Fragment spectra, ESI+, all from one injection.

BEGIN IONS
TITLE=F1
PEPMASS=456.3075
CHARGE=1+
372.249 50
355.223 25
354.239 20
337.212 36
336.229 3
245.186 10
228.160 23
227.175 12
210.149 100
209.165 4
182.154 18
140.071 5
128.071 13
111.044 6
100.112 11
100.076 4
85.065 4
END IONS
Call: C23H42N3O6+; most likely C23H41N3O6 as [M+H]+. No structure assigned. Confidence 0.85. Elutes at 5.1 min.
Peak assignments: 85.065 C5H9O+; 100.112 C6H14N+; 111.044 C6H7O2+; 140.071 C7H10NO2+; 182.154 C11H20NO+; 209.165 C12H21N2O+; 210.149 C12H20NO2+; 227.175 C12H23N2O2+; 228.160 C12H22NO3+; 245.186 C12H25N2O3+; 337.212 C18H29N2O4+; 354.239 C18H32N3O4+; 355.223 C18H31N2O5+; 372.249 C18H34N3O5+ (loss of C5H8O)

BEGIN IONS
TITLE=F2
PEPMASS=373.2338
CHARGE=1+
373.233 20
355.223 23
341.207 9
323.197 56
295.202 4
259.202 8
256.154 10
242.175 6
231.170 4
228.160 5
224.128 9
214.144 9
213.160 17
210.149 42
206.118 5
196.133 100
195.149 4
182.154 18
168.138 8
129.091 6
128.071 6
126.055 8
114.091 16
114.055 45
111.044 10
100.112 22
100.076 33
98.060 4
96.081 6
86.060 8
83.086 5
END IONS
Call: C18H33N2O6+; most likely C18H32N2O6 as [M+H]+. No structure assigned. Confidence 0.99. Elutes at 5.1 min.
Chance of each structure for C18H32N2O6 [M+H]+: 0.07 O=C(O)CCCCC(=O)NCCCCCCNC(=O)CCCCC(=O)O; 0.07 O=C(O)CCCCCC(=O)NCCCCCCNC(=O)CCCC(=O)O (in silico); 0.86 other
Peak assignments: 83.086 C6H11+; 86.060 C4H8NO+; 96.081 C6H10N+; 98.060 C5H8NO+; 100.076 C5H10NO+; 100.112 C6H14N+; 111.044 C6H7O2+; 114.055 C5H8NO2+; 114.091 C6H12NO+; 126.055 C6H8NO2+; 129.091 C7H13O2+; 168.138 C10H18NO+; 182.154 C11H20NO+; 195.149 C11H19N2O+; 196.133 C11H18NO2+; 210.149 C12H20NO2+; 213.160 C11H21N2O2+; 214.144 C11H20NO3+; 224.128 C12H18NO3+; 228.160 C12H22NO3+; 231.170 C11H23N2O3+; 242.175 C13H24NO3+; 256.154 C13H22NO4+; 259.202 C13H27N2O3+; 295.202 C16H27N2O3+ (loss of C2H6O3); 323.197 C17H27N2O4+ (loss of CH6O2); 341.207 C17H29N2O5+ (loss of CH4O); 355.223 C18H31N2O5+ (loss of H2O); 373.233 precursor

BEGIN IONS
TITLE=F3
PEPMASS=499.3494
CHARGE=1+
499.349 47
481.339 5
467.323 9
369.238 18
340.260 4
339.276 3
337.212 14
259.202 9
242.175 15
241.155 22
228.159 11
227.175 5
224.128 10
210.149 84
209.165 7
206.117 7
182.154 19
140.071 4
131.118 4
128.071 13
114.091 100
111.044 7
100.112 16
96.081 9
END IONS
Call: C25H47N4O6+; most likely C25H46N4O6 as [M+H]+. No structure assigned. Confidence 1.00. Elutes at 5.1 min.
Peak assignments: 96.081 C6H10N+; 100.112 C6H14N+; 111.044 C6H7O2+; 114.091 C6H12NO+; 131.118 C6H15N2O+; 140.071 C7H10NO2+; 182.154 C11H20NO+; 206.117 C12H16NO2+; 209.165 C12H21N2O+; 210.149 C12H20NO2+; 224.128 C12H18NO3+; 227.175 C12H23N2O2+; 228.159 C12H22NO3+; 241.155 C12H21N2O3+; 242.175 C13H24NO3+; 259.202 C13H27N2O3+; 337.212 C18H29N2O4+; 369.238 C19H33N2O5+; 467.323 C24H43N4O5+ (loss of CH4O); 481.339 C25H45N4O5+ (loss of H2O); 499.349 precursor

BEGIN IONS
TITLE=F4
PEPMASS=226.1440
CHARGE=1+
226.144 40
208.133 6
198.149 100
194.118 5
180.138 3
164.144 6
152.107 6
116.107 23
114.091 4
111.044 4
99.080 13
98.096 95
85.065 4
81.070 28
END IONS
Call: Ion formula C12H20NO3+; adduct and structure open. Confidence 1.00. Elutes at 5.1 min.
Peak assignments: 81.070 C6H9+; 98.096 C6H12N+; 99.080 C6H11O+; 111.044 C6H7O2+; 116.107 C6H14NO+; 152.107 C9H14NO+ (loss of C3H6O2); 164.144 C11H18N+ (loss of CH2O3); 194.118 C11H16NO2+ (loss of CH4O); 198.149 C11H20NO2+ (loss of CO); 208.133 C12H18NO2+ (loss of H2O); 226.144 precursor

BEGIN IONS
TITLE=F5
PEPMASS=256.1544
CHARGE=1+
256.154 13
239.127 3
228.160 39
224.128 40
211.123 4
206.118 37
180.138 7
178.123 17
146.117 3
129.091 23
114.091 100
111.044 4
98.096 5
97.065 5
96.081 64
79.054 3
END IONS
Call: Ion formula C13H22NO4+; adduct and structure open. Class: Fatty Acyls. Possibly formed in the source. Confidence 1.00. Elutes at 5.0 min.
Peak assignments: 96.081 C6H10N+; 97.065 C6H9O+; 98.096 C6H12N+; 114.091 C6H12NO+; 129.091 C7H13O2+; 178.123 C11H16NO+ (loss of C2H6O3); 180.138 C11H18NO+ (loss of C2H4O3); 206.118 C12H16NO2+ (loss of CH6O2); 224.128 C12H18NO3+ (loss of CH4O); 228.160 C12H22NO3+ (loss of CO); 256.154 precursor

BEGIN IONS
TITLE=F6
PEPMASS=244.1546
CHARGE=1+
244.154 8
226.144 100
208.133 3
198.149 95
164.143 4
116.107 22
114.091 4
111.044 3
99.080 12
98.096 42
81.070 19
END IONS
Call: Ion formula C12H22NO4+; adduct and structure open. Confidence 1.00. Elutes at 5.1 min.
Peak assignments: 81.070 C6H9+; 98.096 C6H12N+; 99.080 C6H11O+; 114.091 C6H12NO+; 116.107 C6H14NO+; 164.143 C11H18N+ (loss of CH4O4); 198.149 C11H20NO2+ (loss of CH2O2); 226.144 C12H20NO3+ (loss of H2O); 244.154 precursor

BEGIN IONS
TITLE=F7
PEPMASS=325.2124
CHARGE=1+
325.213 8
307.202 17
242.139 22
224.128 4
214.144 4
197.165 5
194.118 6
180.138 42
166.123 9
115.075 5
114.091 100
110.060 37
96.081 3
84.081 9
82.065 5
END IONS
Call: Best ion formula, uncertain: C17H29N2O4+. Confidence 0.82. Elutes at 5.0 min.
Peak assignments: 82.065 C5H8N+; 84.081 C5H10N+; 110.060 C6H8NO+; 114.091 C6H12NO+; 115.075 C6H11O2+; 166.123 C10H16NO+; 180.138 C11H18NO+; 194.118 C11H16NO2+; 197.165 C11H21N2O+; 214.144 C11H20NO3+; 224.128 C12H18NO3+; 242.139 C12H20NO4+ (loss of C5H9N); 307.202 C17H27N2O3+ (loss of H2O); 325.213 precursor

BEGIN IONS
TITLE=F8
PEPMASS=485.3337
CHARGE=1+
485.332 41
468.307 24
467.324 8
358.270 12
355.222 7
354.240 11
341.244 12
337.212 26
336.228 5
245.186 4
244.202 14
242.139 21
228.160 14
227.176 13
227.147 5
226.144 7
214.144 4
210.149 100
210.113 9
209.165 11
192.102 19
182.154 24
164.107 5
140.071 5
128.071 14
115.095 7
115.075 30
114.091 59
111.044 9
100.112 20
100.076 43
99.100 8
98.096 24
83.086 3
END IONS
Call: C24H45N4O6+; most likely C24H44N4O6 as [M+H]+. No structure assigned. Confidence 0.97. Elutes at 4.9 min.
Peak assignments: 98.096 C6H12N+; 100.076 C5H10NO+; 100.112 C6H14N+; 111.044 C6H7O2+; 114.091 C6H12NO+; 115.075 C6H11O2+; 140.071 C7H10NO2+; 164.107 C10H14NO+; 182.154 C11H20NO+; 192.102 C11H14NO2+; 209.165 C12H21N2O+; 210.113 C11H16NO3+; 210.149 C12H20NO2+; 226.144 C12H20NO3+; 227.176 C12H23N2O2+; 228.160 C12H22NO3+; 242.139 C12H20NO4+; 244.202 C12H26N3O2+; 336.228 C18H30N3O3+; 337.212 C18H29N2O4+; 341.244 C18H33N2O4+; 354.240 C18H32N3O4+; 355.222 C18H31N2O5+; 358.270 C18H36N3O4+; 467.324 C24H43N4O5+ (loss of H2O); 468.307 C24H42N3O6+ (loss of NH3); 485.332 precursor

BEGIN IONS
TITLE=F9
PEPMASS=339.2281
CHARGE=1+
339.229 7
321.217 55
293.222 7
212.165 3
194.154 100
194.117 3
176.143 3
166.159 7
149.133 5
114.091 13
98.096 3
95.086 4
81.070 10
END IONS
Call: C18H31N2O4+; most likely C18H30N2O4 as [M+H]+. No structure assigned. Confidence 0.85. Elutes at 5.1 min.
Peak assignments: 81.070 C6H9+; 114.091 C6H12NO+; 149.133 C11H17+; 166.159 C11H20N+; 194.154 C12H20NO+; 293.222 C17H29N2O2+ (loss of CH2O2); 321.217 C18H29N2O3+ (loss of H2O); 339.229 precursor

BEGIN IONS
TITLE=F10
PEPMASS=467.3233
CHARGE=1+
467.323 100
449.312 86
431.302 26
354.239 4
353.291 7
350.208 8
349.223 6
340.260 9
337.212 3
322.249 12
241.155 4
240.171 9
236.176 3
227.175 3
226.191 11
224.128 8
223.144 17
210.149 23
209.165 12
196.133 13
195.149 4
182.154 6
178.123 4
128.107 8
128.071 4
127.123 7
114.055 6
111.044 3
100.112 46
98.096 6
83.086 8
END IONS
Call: C24H43N4O5+; most likely C24H42N4O5 as [M+H]+. No structure assigned. Confidence 0.91. Elutes at 5.0 min.
Peak assignments: 83.086 C6H11+; 98.096 C6H12N+; 100.112 C6H14N+; 114.055 C5H8NO2+; 127.123 C7H15N2+; 128.107 C7H14NO+; 178.123 C11H16NO+; 182.154 C11H20NO+; 195.149 C11H19N2O+; 196.133 C11H18NO2+; 209.165 C12H21N2O+; 210.149 C12H20NO2+; 223.144 C12H19N2O2+; 224.128 C12H18NO3+; 226.191 C12H24N3O+; 240.171 C12H22N3O2+; 241.155 C12H21N2O3+; 322.249 C18H32N3O2+; 340.260 C18H34N3O3+; 349.223 C18H29N4O3+; 350.208 C18H28N3O4+; 353.291 C19H37N4O2+; 354.239 C18H32N3O4+; 431.302 C24H39N4O3+ (loss of 2 H2O); 449.312 C24H41N4O4+ (loss of H2O); 467.323 precursor

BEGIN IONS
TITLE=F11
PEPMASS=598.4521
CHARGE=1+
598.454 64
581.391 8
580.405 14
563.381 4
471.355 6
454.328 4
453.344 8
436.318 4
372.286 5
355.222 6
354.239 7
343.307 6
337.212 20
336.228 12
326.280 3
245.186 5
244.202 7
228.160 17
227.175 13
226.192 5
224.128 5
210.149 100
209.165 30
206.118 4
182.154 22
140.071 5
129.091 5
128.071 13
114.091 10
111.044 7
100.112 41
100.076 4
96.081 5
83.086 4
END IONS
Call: C31H60N5O6+; most likely C31H59N5O6 as [M+H]+. No structure assigned. Confidence 0.94. Elutes at 4.9 min.
Peak assignments: 83.086 C6H11+; 96.081 C6H10N+; 100.076 C5H10NO+; 100.112 C6H14N+; 111.044 C6H7O2+; 114.091 C6H12NO+; 129.091 C7H13O2+; 140.071 C7H10NO2+; 182.154 C11H20NO+; 209.165 C12H21N2O+; 210.149 C12H20NO2+; 224.128 C12H18NO3+; 226.192 C12H24N3O+; 227.175 C12H23N2O2+; 228.160 C12H22NO3+; 244.202 C12H26N3O2+; 245.186 C12H25N2O3+; 336.228 C18H30N3O3+; 337.212 C18H29N2O4+; 343.307 C18H39N4O2+; 354.239 C18H32N3O4+; 355.222 C18H31N2O5+; 372.286 C19H38N3O4+; 436.318 C24H42N3O4+; 453.344 C24H45N4O4+; 471.355 C24H47N4O5+; 598.454 precursor

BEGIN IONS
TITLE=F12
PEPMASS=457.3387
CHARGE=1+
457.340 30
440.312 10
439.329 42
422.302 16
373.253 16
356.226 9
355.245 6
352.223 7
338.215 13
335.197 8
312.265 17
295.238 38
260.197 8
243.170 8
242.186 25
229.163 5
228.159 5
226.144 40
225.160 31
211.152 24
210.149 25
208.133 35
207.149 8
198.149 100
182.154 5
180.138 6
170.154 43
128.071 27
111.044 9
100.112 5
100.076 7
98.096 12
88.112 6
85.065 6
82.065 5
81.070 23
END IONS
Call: Best ion formula, uncertain: C23H45N4O5+. Confidence 0.90. Elutes at 5.1 min.
Peak assignments: 81.070 C6H9+; 82.065 C5H8N+; 85.065 C5H9O+; 88.112 C5H14N+; 98.096 C6H12N+; 100.076 C5H10NO+; 100.112 C6H14N+; 111.044 C6H7O2+; 170.154 C10H20NO+; 180.138 C11H18NO+; 182.154 C11H20NO+; 198.149 C11H20NO2+; 207.149 C12H19N2O+; 208.133 C12H18NO2+; 210.149 C12H20NO2+; 225.160 C12H21N2O2+; 226.144 C12H20NO3+; 228.159 C12H22NO3+; 242.186 C12H24N3O2+; 243.170 C12H23N2O3+; 260.197 C12H26N3O3+; 295.238 C17H31N2O2+; 312.265 C17H34N3O2+; 422.302 C23H40N3O4+ (loss of H2O + NH3); 439.329 C23H43N4O4+ (loss of H2O); 440.312 C23H42N3O5+ (loss of NH3); 457.340 precursor

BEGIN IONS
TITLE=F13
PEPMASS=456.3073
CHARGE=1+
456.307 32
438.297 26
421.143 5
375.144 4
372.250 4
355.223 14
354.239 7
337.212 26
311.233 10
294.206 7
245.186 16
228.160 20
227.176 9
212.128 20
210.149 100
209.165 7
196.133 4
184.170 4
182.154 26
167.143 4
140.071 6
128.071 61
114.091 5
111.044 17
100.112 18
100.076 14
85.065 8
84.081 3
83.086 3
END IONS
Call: C23H42N3O6+; most likely C23H41N3O6 as [M+H]+. No structure assigned. Confidence 0.85. Elutes at 5.0 min.
Peak assignments: 85.065 C5H9O+; 100.076 C5H10NO+; 100.112 C6H14N+; 111.044 C6H7O2+; 114.091 C6H12NO+; 140.071 C7H10NO2+; 167.143 C11H19O+; 182.154 C11H20NO+; 184.170 C11H22NO+; 209.165 C12H21N2O+; 210.149 C12H20NO2+; 212.128 C11H18NO3+; 227.176 C12H23N2O2+; 228.160 C12H22NO3+; 245.186 C12H25N2O3+; 294.206 C17H28NO3+; 311.233 C17H31N2O3+; 337.212 C18H29N2O4+; 354.239 C18H32N3O4+; 355.223 C18H31N2O5+; 438.297 C23H40N3O5+ (loss of H2O); 456.307 precursor

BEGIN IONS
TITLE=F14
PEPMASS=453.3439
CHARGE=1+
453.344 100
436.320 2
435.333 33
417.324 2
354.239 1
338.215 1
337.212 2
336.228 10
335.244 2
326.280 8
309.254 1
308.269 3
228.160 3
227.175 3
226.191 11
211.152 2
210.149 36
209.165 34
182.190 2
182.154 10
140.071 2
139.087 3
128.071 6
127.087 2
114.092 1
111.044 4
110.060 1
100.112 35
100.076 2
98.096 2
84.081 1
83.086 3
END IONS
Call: Ion formula C24H45N4O4+; adduct and structure open. Confidence 1.00. Elutes at 5.0 min.
Peak assignments: 83.086 C6H11+; 98.096 C6H12N+; 100.076 C5H10NO+; 100.112 C6H14N+; 111.044 C6H7O2+; 127.087 C6H11N2O+; 139.087 C7H11N2O+; 140.071 C7H10NO2+; 182.154 C11H20NO+; 182.190 C12H24N+; 209.165 C12H21N2O+; 210.149 C12H20NO2+; 226.191 C12H24N3O+; 227.175 C12H23N2O2+; 228.160 C12H22NO3+; 308.269 C18H34N3O+; 326.280 C18H36N3O2+; 335.244 C18H31N4O2+; 336.228 C18H30N3O3+; 337.212 C18H29N2O4+; 417.324 C24H41N4O2+ (loss of 2 H2O); 435.333 C24H43N4O3+ (loss of H2O); 453.344 precursor

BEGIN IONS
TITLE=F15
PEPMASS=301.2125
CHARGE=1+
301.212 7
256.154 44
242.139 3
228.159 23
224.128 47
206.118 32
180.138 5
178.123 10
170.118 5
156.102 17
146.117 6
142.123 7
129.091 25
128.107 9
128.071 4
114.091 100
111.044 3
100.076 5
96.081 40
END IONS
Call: C15H29N2O4+; most likely C15H28N2O4 as [M+H]+. No structure assigned. Confidence 0.96. Elutes at 5.1 min.
Peak assignments: 96.081 C6H10N+; 100.076 C5H10NO+; 114.091 C6H12NO+; 128.107 C7H14NO+; 129.091 C7H13O2+; 142.123 C8H16NO+; 146.117 C7H16NO2+; 156.102 C8H14NO2+; 170.118 C9H16NO2+; 180.138 C11H18NO+; 206.118 C12H16NO2+ (loss of C3H13NO2); 224.128 C12H18NO3+ (loss of C3H11NO); 228.159 C12H22NO3+ (loss of C3H7NO); 256.154 C13H22NO4+ (loss of C2H7N); 301.212 precursor

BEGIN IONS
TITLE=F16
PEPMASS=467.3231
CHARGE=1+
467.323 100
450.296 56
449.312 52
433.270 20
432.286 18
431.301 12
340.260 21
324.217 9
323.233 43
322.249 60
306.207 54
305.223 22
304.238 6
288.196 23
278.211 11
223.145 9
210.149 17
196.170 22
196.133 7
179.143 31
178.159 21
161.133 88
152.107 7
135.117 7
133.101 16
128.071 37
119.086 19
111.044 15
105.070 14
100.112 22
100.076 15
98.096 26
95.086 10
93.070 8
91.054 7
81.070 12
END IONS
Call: Ion formula C24H43N4O5+; adduct and structure open. Confidence 0.97. Elutes at 4.9 min.
Peak assignments: 81.070 C6H9+; 91.054 C7H7+; 93.070 C7H9+; 95.086 C7H11+; 98.096 C6H12N+; 100.076 C5H10NO+; 100.112 C6H14N+; 105.070 C8H9+; 111.044 C6H7O2+; 119.086 C9H11+; 133.101 C10H13+; 135.117 C10H15+; 152.107 C9H14NO+; 161.133 C12H17+; 178.159 C12H20N+; 179.143 C12H19O+; 196.133 C11H18NO2+; 196.170 C12H22NO+; 210.149 C12H20NO2+; 223.145 C12H19N2O2+; 278.211 C17H28NO2+; 288.196 C18H26NO2+; 304.238 C18H30N3O+; 305.223 C18H29N2O2+; 306.207 C18H28NO3+; 322.249 C18H32N3O2+; 323.233 C18H31N2O3+; 324.217 C18H30NO4+; 340.260 C18H34N3O3+; 431.301 C24H39N4O3+ (loss of 2 H2O); 432.286 C24H38N3O4+ (loss of H2O + NH3); 449.312 C24H41N4O4+ (loss of H2O); 450.296 C24H40N3O5+ (loss of NH3); 467.323 precursor

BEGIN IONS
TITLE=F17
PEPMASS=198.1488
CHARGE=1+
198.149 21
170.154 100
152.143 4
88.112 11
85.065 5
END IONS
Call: Ion formula C11H20NO2+; adduct and structure open. Possibly formed in the source. Confidence 1.00. Elutes at 5.0 min.
Peak assignments: 85.065 C5H9O+; 88.112 C5H14N+; 152.143 C10H18N+ (loss of CH2O2); 170.154 C10H20NO+ (loss of CO); 198.149 precursor

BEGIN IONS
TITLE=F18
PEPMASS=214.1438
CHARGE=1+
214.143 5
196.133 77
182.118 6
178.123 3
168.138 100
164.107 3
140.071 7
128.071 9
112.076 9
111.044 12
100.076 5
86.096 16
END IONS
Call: Ion formula C11H20NO3+; adduct and structure open. Confidence 1.00. Elutes at 5.0 min.
Peak assignments: 86.096 C5H12N+; 100.076 C5H10NO+; 111.044 C6H7O2+; 112.076 C6H10NO+; 140.071 C7H10NO2+ (loss of C4H10O); 168.138 C10H18NO+ (loss of CH2O2); 182.118 C10H16NO2+ (loss of CH4O); 196.133 C11H18NO2+ (loss of H2O); 214.143 precursor

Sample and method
Source given for the study: environmental samples
Acquired on: Q Exactive
Study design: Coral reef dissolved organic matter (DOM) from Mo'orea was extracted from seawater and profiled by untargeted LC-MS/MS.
Material: seawater DOM (PPL extract)
Method: Q Exactive LC-MS/MS, PPL extract
Setting: coral reef, Mo'orea
Project: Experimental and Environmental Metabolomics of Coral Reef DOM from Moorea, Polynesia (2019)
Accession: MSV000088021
